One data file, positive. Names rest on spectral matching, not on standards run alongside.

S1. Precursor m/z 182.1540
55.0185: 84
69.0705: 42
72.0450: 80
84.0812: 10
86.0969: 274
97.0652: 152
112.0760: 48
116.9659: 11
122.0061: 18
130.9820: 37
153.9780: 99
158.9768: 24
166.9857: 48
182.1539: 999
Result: Likely formula C11H19NO ([M+H]+, ion C11H20NO+). Elutes at 7.0 min.
Chance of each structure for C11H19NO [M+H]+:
1-piperidin-1-ylhex-2-en-1-one, CCCC=CC(=O)N1CCCCC1 (in silico) (0.12)
other (0.88)

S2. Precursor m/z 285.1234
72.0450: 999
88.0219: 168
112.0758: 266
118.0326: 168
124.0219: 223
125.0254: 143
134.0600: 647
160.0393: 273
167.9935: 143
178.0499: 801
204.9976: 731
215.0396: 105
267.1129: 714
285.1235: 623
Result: Composition C16H17N2O3+; not identified further. Elutes at 7.0 min.

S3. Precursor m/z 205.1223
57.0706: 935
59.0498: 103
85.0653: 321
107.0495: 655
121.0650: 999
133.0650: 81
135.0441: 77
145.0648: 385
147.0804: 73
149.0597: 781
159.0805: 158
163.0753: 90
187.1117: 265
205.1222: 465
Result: Composition C13H17O2+; not identified further. Elutes at 7.0 min.

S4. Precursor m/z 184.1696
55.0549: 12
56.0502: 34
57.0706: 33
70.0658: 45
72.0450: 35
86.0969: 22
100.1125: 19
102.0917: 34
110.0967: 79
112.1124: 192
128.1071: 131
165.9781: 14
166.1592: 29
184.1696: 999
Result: Composition C11H22NO+; not identified further. Elutes at 7.1 min.

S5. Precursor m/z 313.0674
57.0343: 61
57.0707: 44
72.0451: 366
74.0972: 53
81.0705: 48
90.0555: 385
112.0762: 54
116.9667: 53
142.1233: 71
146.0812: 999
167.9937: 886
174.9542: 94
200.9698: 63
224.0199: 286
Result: Likely formula C13H16N2O3S2 ([M+H]+, ion C13H17N2O3S2+). Elutes at 7.1 min.

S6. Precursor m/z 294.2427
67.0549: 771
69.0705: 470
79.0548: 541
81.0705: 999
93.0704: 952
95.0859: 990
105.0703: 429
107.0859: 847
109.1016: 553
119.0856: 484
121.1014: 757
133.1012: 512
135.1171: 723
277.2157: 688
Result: Composition C18H32NO2+; not identified further. Elutes at 7.0 min.

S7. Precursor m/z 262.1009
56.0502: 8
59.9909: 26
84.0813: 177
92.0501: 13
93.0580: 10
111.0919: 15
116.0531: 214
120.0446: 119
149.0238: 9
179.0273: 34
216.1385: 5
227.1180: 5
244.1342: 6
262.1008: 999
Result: Likely formula C13H15N3OS ([M+H]+, ion C13H16N3OS+). Elutes at 7.0 min.

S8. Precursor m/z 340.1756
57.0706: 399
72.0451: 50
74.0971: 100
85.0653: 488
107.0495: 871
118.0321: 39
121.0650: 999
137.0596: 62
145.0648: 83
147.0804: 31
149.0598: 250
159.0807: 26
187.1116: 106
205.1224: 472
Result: Composition C17H26NO6+; not identified further. Elutes at 7.0 min.

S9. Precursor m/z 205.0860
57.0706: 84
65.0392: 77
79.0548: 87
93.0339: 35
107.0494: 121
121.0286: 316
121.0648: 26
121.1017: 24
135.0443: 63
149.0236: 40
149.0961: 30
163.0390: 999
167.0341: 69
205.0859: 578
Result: Composition C12H13O3+; not identified further. Elutes at 7.1 min.

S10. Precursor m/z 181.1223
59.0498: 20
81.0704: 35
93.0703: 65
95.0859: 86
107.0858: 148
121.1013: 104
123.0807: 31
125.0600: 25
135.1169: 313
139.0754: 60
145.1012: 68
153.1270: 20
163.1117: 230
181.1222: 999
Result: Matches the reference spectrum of Dihydroactinidiolide. Formula C11H16O2, ion [M+H]+, structure CC1(C)CCCC2(C)OC(=O)C=C12. Elutes at 7.1 min.

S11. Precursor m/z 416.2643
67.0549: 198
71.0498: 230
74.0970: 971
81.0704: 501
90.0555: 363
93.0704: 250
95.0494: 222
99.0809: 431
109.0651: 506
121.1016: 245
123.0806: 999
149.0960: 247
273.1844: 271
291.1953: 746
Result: Composition C21H38NO7+; not identified further. Elutes at 7.0 min.

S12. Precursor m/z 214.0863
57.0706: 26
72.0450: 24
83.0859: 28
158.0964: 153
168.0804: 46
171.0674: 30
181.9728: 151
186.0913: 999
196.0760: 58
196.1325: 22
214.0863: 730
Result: Composition C13H12NO2+; not identified further. Elutes at 7.0 min.

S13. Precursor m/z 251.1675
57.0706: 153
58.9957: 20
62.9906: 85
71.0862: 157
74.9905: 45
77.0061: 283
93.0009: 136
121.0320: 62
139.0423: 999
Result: Composition C12H27O3S+; not identified further. Elutes at 7.1 min.

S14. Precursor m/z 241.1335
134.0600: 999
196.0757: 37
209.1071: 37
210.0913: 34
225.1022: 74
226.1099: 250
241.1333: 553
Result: Likely formula C15H16N2O ([M+H]+, ion C15H17N2O+). Elutes at 7.0 min.
Chance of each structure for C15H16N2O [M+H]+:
bis[4-(methylamino)phenyl]methanone, CNc1ccc(C(=O)c2ccc(NC)cc2)cc1 (0.46)
1,3-Dimethyl-1,3-diphenylurea, CN(C(=O)N(C)c1ccccc1)c1ccccc1 (0.04)
other (0.50)

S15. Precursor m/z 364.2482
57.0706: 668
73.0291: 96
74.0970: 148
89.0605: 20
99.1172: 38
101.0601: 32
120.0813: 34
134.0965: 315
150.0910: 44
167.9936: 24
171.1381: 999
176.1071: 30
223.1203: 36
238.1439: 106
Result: Composition C21H34NO4+; not identified further. Elutes at 7.0 min.

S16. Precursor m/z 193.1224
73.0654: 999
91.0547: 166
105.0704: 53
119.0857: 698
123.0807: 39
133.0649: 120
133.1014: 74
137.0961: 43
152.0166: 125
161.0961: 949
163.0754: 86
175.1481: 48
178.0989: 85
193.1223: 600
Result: Composition C12H17O2+; not identified further. Elutes at 7.1 min.
Chance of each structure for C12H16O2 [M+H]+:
1-[4-(2-methoxypropan-2-yl)phenyl]ethanone, COC(C)(C)c1ccc(C(C)=O)cc1 (0.32)
other (0.68)

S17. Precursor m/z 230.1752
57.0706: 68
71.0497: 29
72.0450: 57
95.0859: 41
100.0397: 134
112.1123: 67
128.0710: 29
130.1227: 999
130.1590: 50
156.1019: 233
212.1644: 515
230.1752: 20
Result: [M+H]+ of C12H23NO3. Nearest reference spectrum Icaridin, CC(CC)OC(=O)N1CCCCC1CCO; the fit is partial, so an isomer is as likely. Elutes at 7.0 min.

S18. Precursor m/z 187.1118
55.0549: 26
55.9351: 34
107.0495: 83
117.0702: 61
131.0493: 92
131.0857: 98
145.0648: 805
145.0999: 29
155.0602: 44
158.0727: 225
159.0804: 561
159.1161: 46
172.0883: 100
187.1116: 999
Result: Composition C13H15O+; not identified further. Elutes at 7.0 min.

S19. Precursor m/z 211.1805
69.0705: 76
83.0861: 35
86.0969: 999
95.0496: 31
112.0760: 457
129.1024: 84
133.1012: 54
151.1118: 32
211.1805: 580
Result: Composition C12H23N2O+; not identified further. Elutes at 7.0 min.

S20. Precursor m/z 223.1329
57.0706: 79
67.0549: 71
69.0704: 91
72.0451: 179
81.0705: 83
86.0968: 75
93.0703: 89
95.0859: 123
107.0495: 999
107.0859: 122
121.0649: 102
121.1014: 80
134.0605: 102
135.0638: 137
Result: Likely formula C13H18O3 ([M+H]+, ion C13H19O3+). Elutes at 7.1 min.
Chance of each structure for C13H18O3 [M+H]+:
4-(R)-hydroxysattabacin, CC(C)CC(=O)C(O)Cc1ccc(O)cc1 (0.15)
other (0.85)

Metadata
Instrument: Q Exactive HF
Preparation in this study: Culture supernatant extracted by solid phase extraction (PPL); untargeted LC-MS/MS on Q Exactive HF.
Material: culture supernatant
Extract: solid phase extraction (PPL)
Study: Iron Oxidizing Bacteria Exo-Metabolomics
